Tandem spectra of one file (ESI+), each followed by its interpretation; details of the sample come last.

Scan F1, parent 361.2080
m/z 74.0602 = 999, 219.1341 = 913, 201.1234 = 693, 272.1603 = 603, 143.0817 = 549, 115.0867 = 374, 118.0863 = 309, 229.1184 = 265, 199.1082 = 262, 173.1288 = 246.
C15H29N4O6+; most likely C15H28N4O6 as [M+H]+. No structure assigned. Class: Polypeptides. (p = 1.00). RT = 2.3 min.
Annotated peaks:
- 74.0602 C3H8NO+
- 115.0867 C5H11N2O+
- 118.0863 C5H12NO2+
- 143.0817 C6H11N2O2+
- 173.1288 C8H17N2O2+
- 199.1082 C9H15N2O3+
- 201.1234 C9H17N2O3+
- 219.1341 C9H19N2O4+
- 229.1184 C10H17N2O4+
- 272.1603 C12H22N3O4+ (loss of C3H7NO2)
Chance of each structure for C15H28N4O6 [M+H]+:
- CC(N)C(=O)NC(C)C(=O)NC(C(=O)NC(C(=O)O)C(C)C)C(C)O (in silico) (15%)
- other (85%)

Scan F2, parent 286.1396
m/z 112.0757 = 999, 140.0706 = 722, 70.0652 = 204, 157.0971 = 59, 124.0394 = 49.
C12H20N3O5+; most likely C12H19N3O5 as [M+H]+. No structure assigned. (p = 1.00). RT = 1.8 min.
Annotated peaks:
- 70.0652 C4H8N+
- 112.0757 C6H10NO+
- 124.0394 C6H6NO2+
- 140.0706 C7H10NO2+
- 157.0971 C7H13N2O2+
Chance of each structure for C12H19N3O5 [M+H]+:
- CC(=O)N1CCCC1C(=O)NC(CCC(N)=O)C(=O)O (in silico) (15%)
- other (85%)

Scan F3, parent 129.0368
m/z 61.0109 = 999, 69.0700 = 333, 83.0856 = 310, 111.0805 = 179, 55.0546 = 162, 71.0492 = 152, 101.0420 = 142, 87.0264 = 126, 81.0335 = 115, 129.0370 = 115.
Composition C6H9OS+; not identified further. This ion alone may not settle the call. (p = 0.98). RT = 2.1 min.
Annotated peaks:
- 55.0546 C4H7+ (loss of C2H2OS)
- 61.0109 C2H5S+ (loss of C4H4O)
- 69.0700 C5H9+ (loss of COS)
- 71.0492 C4H7O+ (loss of C2H2S)
- 81.0335 C5H5O+ (loss of CH4S)
- 87.0264 C4H7S+ (loss of C2H2O)
- 101.0420 C5H9S+ (loss of CO)
- 129.0370 precursor

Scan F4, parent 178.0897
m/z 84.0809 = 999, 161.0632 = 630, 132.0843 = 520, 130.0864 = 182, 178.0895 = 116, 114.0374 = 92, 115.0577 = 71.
C7H16NO2S+; most likely C7H15NO2S as [M+H]+. No structure assigned. (p = 1.00). RT = 2.3 min.
Annotated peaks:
- 84.0809 C5H10N+ (loss of C2H6O2S)
- 114.0374 C5H8NS+ (loss of C2H8O2)
- 115.0577 C6H11S+ (loss of CH5NO2)
- 130.0864 C6H12NO2+ (loss of CH4S)
- 132.0843 C6H14NS+ (loss of CH2O2)
- 161.0632 C7H13O2S+ (loss of NH3)
- 178.0895 precursor
Chance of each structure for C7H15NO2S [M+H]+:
- Dihomomethionine, CSCCCCC(N)C(=O)O (19%)
- other (81%)

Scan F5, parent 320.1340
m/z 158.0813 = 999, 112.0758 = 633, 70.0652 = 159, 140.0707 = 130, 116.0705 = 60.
Composition C13H22NO8+; not identified further. (p = 1.00). RT = 2.4 min.
Annotated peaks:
- 70.0652 C4H8N+
- 112.0758 C6H10NO+
- 116.0705 C5H10NO2+
- 140.0707 C7H10NO2+
- 158.0813 C7H12NO3+

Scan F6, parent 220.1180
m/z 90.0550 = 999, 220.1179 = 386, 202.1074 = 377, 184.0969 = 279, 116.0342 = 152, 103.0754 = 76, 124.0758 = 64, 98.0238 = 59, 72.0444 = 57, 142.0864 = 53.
[M+H]+ of pantothenic acid (C9H17NO5); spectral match. CC(C)(CO)C(O)C(=O)NCCC(=O)O. RT = 2.6 min.
Annotated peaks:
- 72.0444 C3H6NO+
- 90.0550 C3H8NO2+
- 98.0238 C4H4NO2+
- 103.0754 C5H11O2+
- 116.0342 C4H6NO3+
- 124.0758 C7H10NO+ (loss of C2H8O4)
- 142.0864 C7H12NO2+ (loss of C2H6O3)
- 184.0969 C9H14NO3+ (loss of 2 H2O)
- 202.1074 C9H16NO4+ (loss of H2O)
- 220.1179 precursor

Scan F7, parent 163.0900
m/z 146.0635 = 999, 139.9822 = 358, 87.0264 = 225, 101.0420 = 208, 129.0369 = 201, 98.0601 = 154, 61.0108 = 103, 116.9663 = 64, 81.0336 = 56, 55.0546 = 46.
Composition C6H15N2OS+; not identified further. (p = 0.99). RT = 2.2 min.
Annotated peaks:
- 55.0546 C4H7+
- 61.0108 C2H5S+
- 81.0336 C5H5O+ (loss of CH10N2S)
- 87.0264 C4H7S+ (loss of C2H8N2O)
- 98.0601 C5H8NO+ (loss of CH7NS)
- 101.0420 C5H9S+ (loss of CH6N2O)
- 146.0635 C6H12NOS+ (loss of NH3)
Chance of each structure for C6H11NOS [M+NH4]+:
- 5-methylsulfinylpentyl nitrile, C[S+]([O-])CCCCC#N (23%)
- other (77%)

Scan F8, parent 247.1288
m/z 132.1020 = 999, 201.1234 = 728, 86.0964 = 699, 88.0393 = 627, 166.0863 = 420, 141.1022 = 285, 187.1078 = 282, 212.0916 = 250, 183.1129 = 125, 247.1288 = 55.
Neutral formula C10H18N2O5 ([M+H]+); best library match aspartylleucine, SMILES CC(C)CC(NC(=O)C(N)CC(=O)O)C(=O)O. Regioisomers cannot be ruled out by MS2. RT = 2.7 min.
Annotated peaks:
- 86.0964 C5H12N+
- 88.0393 C3H6NO2+
- 132.1020 C6H14NO2+
- 141.1022 C7H13N2O+
- 166.0863 C9H12NO2+ (loss of CH7NO3)
- 183.1129 C9H15N2O2+ (loss of CH2O2 + H2O)
- 187.1078 C8H15N2O3+ (loss of C2H4O2)
- 201.1234 C9H17N2O3+ (loss of CH2O2)
- 212.0916 C10H14NO4+ (loss of H2O + NH3)
- 247.1288 precursor

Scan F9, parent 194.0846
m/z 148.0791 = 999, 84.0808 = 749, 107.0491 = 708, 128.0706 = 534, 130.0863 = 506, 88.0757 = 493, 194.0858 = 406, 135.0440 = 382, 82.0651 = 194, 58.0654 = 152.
C7H16NO3S+; most likely C7H15NO3S as [M+H]+. No structure assigned. (p = 0.71). RT = 2.3 min.
Annotated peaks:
- 58.0654 C3H8N+
- 82.0651 C5H8N+
- 84.0808 C5H10N+
- 88.0757 C4H10NO+
- 107.0491 C7H7O+ (loss of H9NO2S)
- 128.0706 C6H10NO2+ (loss of CH6OS)
- 130.0863 C6H12NO2+ (loss of CH4OS)
- 148.0791 C6H14NOS+ (loss of CH2O2)
- 194.0858 precursor
Chance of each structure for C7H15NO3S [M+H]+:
- 2-(2-hydroxyethylamino)-4-methylsulfanylbutanoic acid, CSCCC(NCCO)C(=O)O (15%)
- CC(O)CNC(CCS)C(=O)O (15%)
- CC(CO)NC(CCS)C(=O)O (8%)
- other (62%)

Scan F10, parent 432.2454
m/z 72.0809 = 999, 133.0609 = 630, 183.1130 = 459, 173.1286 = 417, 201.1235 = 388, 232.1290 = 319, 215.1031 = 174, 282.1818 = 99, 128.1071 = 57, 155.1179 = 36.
C18H34N5O7+; most likely C18H33N5O7 as [M+H]+. No structure assigned. (p = 1.00). RT = 2.3 min.
Annotated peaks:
- 72.0809 C4H10N+
- 128.1071 C7H14NO+
- 133.0609 C4H9N2O3+
- 173.1286 C8H17N2O2+
- 183.1130 C9H15N2O2+
- 201.1235 C9H17N2O3+
- 215.1031 C9H15N2O4+
- 232.1290 C9H18N3O4+
- 282.1818 C14H24N3O3+

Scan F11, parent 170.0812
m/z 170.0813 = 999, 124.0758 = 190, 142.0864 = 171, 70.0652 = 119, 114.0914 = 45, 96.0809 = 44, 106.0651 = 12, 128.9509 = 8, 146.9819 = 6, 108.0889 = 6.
Composition C8H12NO3+; not identified further. (p = 1.00). RT = 2.7 min.
Annotated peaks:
- 70.0652 C4H8N+
- 96.0809 C6H10N+ (loss of C2H2O3)
- 106.0651 C7H8N+ (loss of CH2O2 + H2O)
- 114.0914 C6H12NO+ (loss of C2O2)
- 124.0758 C7H10NO+ (loss of CH2O2)
- 142.0864 C7H12NO2+ (loss of CO)
- 170.0813 precursor
Chance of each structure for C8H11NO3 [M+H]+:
- CC1OC(=O)C2CCCN2C1=O (13%)
- other (87%)

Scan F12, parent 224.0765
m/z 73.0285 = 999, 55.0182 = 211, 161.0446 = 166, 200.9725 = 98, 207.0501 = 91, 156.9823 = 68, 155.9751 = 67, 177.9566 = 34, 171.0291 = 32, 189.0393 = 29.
C7H14NO7+; most likely C7H10O7 as [M+NH4]+. No structure assigned. (p = 0.99). RT = 2.4 min.
Annotated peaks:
- 55.0182 C3H3O+
- 73.0285 C3H5O2+
- 161.0446 C6H9O5+ (loss of CH5NO2)
- 207.0501 C7H11O7+ (loss of NH3)

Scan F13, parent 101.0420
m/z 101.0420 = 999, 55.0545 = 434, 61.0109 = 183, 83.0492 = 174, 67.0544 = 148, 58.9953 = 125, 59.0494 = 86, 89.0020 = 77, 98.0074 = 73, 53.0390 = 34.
Composition C5H9S+; not identified further. May be an in-source fragment. (p = 0.99). RT = 1.9 min.
Annotated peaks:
- 53.0390 C4H5+ (loss of CH4S)
- 55.0545 C4H7+ (loss of CH2S)
- 58.9953 C2H3S+ (loss of C3H6)
- 61.0109 C2H5S+ (loss of C3H4)
- 67.0544 C5H7+ (loss of H2S)
- 101.0420 precursor

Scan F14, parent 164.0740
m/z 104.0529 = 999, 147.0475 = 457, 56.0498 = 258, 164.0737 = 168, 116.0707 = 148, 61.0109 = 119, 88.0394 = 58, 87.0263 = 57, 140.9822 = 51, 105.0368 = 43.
Composition C6H14NO2S+; not identified further. (p = 1.00). RT = 1.8 min.
Annotated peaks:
- 56.0498 C3H6N+
- 61.0109 C2H5S+
- 87.0263 C4H7S+ (loss of C2H7NO2)
- 88.0394 C3H6NO2+ (loss of C3H8S)
- 104.0529 C4H10NS+ (loss of C2H4O2)
- 105.0368 C4H9OS+ (loss of C2H5NO)
- 116.0707 C5H10NO2+ (loss of CH4S)
- 147.0475 C6H11O2S+ (loss of NH3)
- 164.0737 precursor

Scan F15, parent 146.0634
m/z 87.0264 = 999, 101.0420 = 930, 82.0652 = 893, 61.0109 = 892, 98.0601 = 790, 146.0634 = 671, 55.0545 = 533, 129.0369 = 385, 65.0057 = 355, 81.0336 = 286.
Composition C6H12NOS+; not identified further. (p = 1.00). RT = 2.7 min.
Annotated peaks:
- 55.0545 C4H7+ (loss of C2H5NOS)
- 61.0109 C2H5S+ (loss of C4H7NO)
- 65.0057 CH5OS+ (loss of C5H7N)
- 81.0336 C5H5O+ (loss of CH7NS)
- 82.0652 C5H8N+ (loss of CH4OS)
- 87.0264 C4H7S+ (loss of C2H5NO)
- 98.0601 C5H8NO+ (loss of CH4S)
- 101.0420 C5H9S+ (loss of CH3NO)
- 129.0369 C6H9OS+ (loss of NH3)
- 146.0634 precursor

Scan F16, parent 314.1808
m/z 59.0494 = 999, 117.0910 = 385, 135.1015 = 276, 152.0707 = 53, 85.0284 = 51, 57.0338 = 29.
C12H28NO8+; most likely C12H24O8 as [M+NH4]+. No structure assigned. Class: Organooxygen compounds. (p = 0.99). RT = 2.6 min.
Annotated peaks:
- 59.0494 C3H7O+
- 85.0284 C4H5O2+
- 117.0910 C6H13O2+
- 135.1015 C6H15O3+
- 152.0707 C8H10NO2+

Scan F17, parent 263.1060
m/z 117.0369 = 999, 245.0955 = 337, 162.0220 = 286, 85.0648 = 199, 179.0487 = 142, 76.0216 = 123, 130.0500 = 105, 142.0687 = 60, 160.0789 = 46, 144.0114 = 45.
C10H19N2O4S+; most likely C10H18N2O4S as [M+H]+. No structure assigned. (p = 0.96). RT = 2.5 min.
Annotated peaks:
- 76.0216 C2H6NS+
- 85.0648 C5H9O+
- 117.0369 C5H9OS+
- 130.0500 C5H8NO3+
- 142.0687 C7H12NS+
- 144.0114 C5H6NO2S+
- 160.0789 C7H14NOS+
- 162.0220 C5H8NO3S+
- 179.0487 C5H11N2O3S+ (loss of C5H8O)
- 245.0955 C10H17N2O3S+ (loss of H2O)

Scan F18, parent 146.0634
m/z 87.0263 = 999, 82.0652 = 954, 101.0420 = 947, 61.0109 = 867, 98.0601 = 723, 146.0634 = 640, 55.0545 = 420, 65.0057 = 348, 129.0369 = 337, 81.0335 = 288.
Composition C6H12NOS+; not identified further. (p = 1.00). RT = 1.9 min.
Annotated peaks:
- 55.0545 C4H7+ (loss of C2H5NOS)
- 61.0109 C2H5S+ (loss of C4H7NO)
- 65.0057 CH5OS+ (loss of C5H7N)
- 81.0335 C5H5O+ (loss of CH7NS)
- 82.0652 C5H8N+ (loss of CH4OS)
- 87.0263 C4H7S+ (loss of C2H5NO)
- 98.0601 C5H8NO+ (loss of CH4S)
- 101.0420 C5H9S+ (loss of CH3NO)
- 129.0369 C6H9OS+ (loss of NH3)
- 146.0634 precursor

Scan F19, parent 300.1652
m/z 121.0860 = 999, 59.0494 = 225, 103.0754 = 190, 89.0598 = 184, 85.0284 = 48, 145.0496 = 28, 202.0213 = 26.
C11H26NO8+; most likely C11H22O8 as [M+NH4]+. No structure assigned. (p = 0.99). RT = 1.9 min.
Annotated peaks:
- 59.0494 C3H7O+
- 85.0284 C4H5O2+
- 89.0598 C4H9O2+
- 103.0754 C5H11O2+
- 121.0860 C5H13O3+
Chance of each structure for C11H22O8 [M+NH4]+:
- COCCOCCOC1OC(CO)C(O)C(O)C1O (in silico) (18%)
- other (82%)

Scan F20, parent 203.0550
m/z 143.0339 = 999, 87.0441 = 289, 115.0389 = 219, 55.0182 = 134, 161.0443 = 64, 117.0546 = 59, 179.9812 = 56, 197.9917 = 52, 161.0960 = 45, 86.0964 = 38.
Composition C8H11O6+; not identified further. (p = 1.00). RT = 1.8 min.
Annotated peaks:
- 55.0182 C3H3O+
- 87.0441 C4H7O2+
- 115.0389 C5H7O3+ (loss of C3H4O3)
- 117.0546 C5H9O3+ (loss of C3H2O3)
- 143.0339 C6H7O4+ (loss of C2H4O2)
- 161.0443 C6H9O5+ (loss of C2H2O)

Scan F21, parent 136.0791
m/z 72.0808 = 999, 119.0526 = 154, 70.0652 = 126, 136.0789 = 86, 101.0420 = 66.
C5H14NOS+; most likely C5H13NOS as [M+H]+. No structure assigned. (p = 0.99). RT = 1.7 min.
Annotated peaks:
- 70.0652 C4H8N+ (loss of CH6OS)
- 72.0808 C4H10N+ (loss of CH4OS)
- 101.0420 C5H9S+ (loss of H2O + NH3)
- 119.0526 C5H11OS+ (loss of NH3)
- 136.0789 precursor
Chance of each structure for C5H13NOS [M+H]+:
- 4-methylsulfinylbutan-1-amine, CS(=O)CCCCN (30%)
- other (70%)

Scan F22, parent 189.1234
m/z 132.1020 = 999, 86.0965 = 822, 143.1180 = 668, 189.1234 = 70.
C8H17N2O3+; most likely C8H16N2O3 as [M+H]+. No structure assigned. (p = 0.97). RT = 2.6 min.
Annotated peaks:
- 86.0965 C5H12N+
- 132.1020 C6H14NO2+ (loss of C2H3NO)
- 143.1180 C7H15N2O+ (loss of CH2O2)
- 189.1234 precursor
Chance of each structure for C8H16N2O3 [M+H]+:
- Gly-Ile, CCC(C)C(NC(=O)CN)C(=O)O (16%)
- Gly-Leu, CC(C)CC(NC(=O)CN)C(=O)O (12%)
- other (72%)

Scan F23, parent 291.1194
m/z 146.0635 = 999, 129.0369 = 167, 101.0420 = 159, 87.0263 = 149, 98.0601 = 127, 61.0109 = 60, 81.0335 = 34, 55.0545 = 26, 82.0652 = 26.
Composition C12H23N2O2S2+; not identified further. (p = 0.97). RT = 1.9 min.
Annotated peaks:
- 61.0109 C2H5S+
- 87.0263 C4H7S+
- 98.0601 C5H8NO+
- 101.0420 C5H9S+
- 129.0369 C6H9OS+
- 146.0635 C6H12NOS+

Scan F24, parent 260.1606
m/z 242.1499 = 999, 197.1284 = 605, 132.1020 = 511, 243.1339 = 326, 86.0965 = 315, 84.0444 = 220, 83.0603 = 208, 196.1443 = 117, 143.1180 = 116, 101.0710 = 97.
C11H22N3O4+; most likely C11H21N3O4 as [M+H]+. No structure assigned. (p = 0.98). RT = 2.5 min.
Annotated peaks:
- 83.0603 C4H7N2+
- 84.0444 C4H6NO+
- 86.0965 C5H12N+
- 101.0710 C4H9N2O+
- 132.1020 C6H14NO2+
- 143.1180 C7H15N2O+
- 196.1443 C10H18N3O+ (loss of CH2O2 + H2O)
- 197.1284 C10H17N2O2+ (loss of CH5NO2)
- 242.1499 C11H20N3O3+ (loss of H2O)
- 243.1339 C11H19N2O4+ (loss of NH3)
Chance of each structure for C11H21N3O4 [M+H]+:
- Gln-Ile, CCC(C)C(NC(=O)C(N)CCC(N)=O)C(=O)O (10%)
- Gln-Leu, CC(C)CC(NC(=O)C(N)CCC(N)=O)C(=O)O (6%)
- other (84%)

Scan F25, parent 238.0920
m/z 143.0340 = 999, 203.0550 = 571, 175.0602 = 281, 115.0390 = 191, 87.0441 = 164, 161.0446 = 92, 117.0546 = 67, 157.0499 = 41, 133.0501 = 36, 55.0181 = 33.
C8H16NO7+; most likely C8H12O7 as [M+NH4]+. No structure assigned. (p = 0.99). RT = 1.8 min.
Annotated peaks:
- 87.0441 C4H7O2+
- 115.0390 C5H7O3+
- 117.0546 C5H9O3+
- 143.0340 C6H7O4+ (loss of C2H9NO3)
- 157.0499 C7H9O4+ (loss of CH7NO3)
- 161.0446 C6H9O5+ (loss of C2H7NO2)
- 175.0602 C7H11O5+ (loss of CH5NO2)
- 203.0550 C8H11O6+ (loss of H2O + NH3)
Chance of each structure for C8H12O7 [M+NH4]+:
- dimethyl (2R)-2-(formyloxymethyl)-2-hydroxybutanedioate, COC(=O)CC(O)(COC=O)C(=O)OC (7%)
- dimethyl citrate, COC(=O)CC(O)(CC(=O)O)C(=O)OC (6%)
- other (87%)

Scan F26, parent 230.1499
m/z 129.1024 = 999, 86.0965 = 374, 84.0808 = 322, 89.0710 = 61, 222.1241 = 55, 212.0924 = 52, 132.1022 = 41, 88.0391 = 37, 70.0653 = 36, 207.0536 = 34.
Ion formula probably C10H20N3O3+. (p = 0.65). RT = 1.8 min.
Annotated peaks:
- 84.0808 C5H10N+
- 86.0965 C5H12N+
- 89.0710 C3H9N2O+
- 129.1024 C6H13N2O+
- 132.1022 C6H14NO2+ (loss of C4H6N2O)

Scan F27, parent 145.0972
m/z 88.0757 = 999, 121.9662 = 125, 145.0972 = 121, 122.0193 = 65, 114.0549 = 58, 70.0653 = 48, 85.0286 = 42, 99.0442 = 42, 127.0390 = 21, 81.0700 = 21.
C6H13N2O2+; most likely C6H12N2O2 as [M+H]+. No structure assigned. (p = 0.98). RT = 2.1 min.
Annotated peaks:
- 70.0653 C4H8N+ (loss of C2H5NO2)
- 85.0286 C4H5O2+ (loss of C2H8N2)
- 88.0757 C4H10NO+ (loss of C2H3NO)
- 99.0442 C5H7O2+ (loss of CH6N2)
- 114.0549 C5H8NO2+ (loss of CH5N)
- 145.0972 precursor
Chance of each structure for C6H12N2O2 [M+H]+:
- N-methylmorpholine-4-carboxamide, CNC(=O)N1CCOCC1 (47%)
- other (53%)

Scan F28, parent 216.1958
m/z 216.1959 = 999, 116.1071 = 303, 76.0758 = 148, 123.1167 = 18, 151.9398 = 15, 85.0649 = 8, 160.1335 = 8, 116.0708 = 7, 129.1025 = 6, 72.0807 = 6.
Composition C12H26NO2+; not identified further. (p = 1.00). RT = 1.9 min.
Annotated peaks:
- 76.0758 C3H10NO+
- 116.1071 C6H14NO+
- 123.1167 C9H15+ (loss of C3H11NO2)
- 216.1959 precursor

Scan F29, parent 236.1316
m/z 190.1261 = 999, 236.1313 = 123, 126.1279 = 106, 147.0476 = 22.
C10H22NO3S+; most likely C10H21NO3S as [M+H]+. No structure assigned. (p = 0.90). RT = 2.4 min.
Annotated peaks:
- 126.1279 C8H16N+
- 190.1261 C9H20NOS+ (loss of CH2O2)
- 236.1313 precursor

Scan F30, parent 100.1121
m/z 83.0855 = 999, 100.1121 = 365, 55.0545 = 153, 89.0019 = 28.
Ion formula probably C6H14N+. (p = 0.57). RT = 1.8 min.
Annotated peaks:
- 55.0545 C4H7+ (loss of C2H7N)
- 83.0855 C6H11+ (loss of NH3)
- 100.1121 precursor

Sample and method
Species: Arabidopsis thaliana
Mass spectrometer: Q Exactive
Study design: Kava (Piper methysticum) styrylpyrone synthases SPS1 and SPS2 and chalcone synthase CHS were expressed in the Arabidopsis thaliana tt4-2 mutant background. Metabolite profiles of independent transgenic lines are compared with the tt4-2 mutant and wild-type Columbia.
Genotype: tt4-2 mutant
Data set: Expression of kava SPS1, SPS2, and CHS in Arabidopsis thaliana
Keywords: kava, Piper methysticum
MassIVE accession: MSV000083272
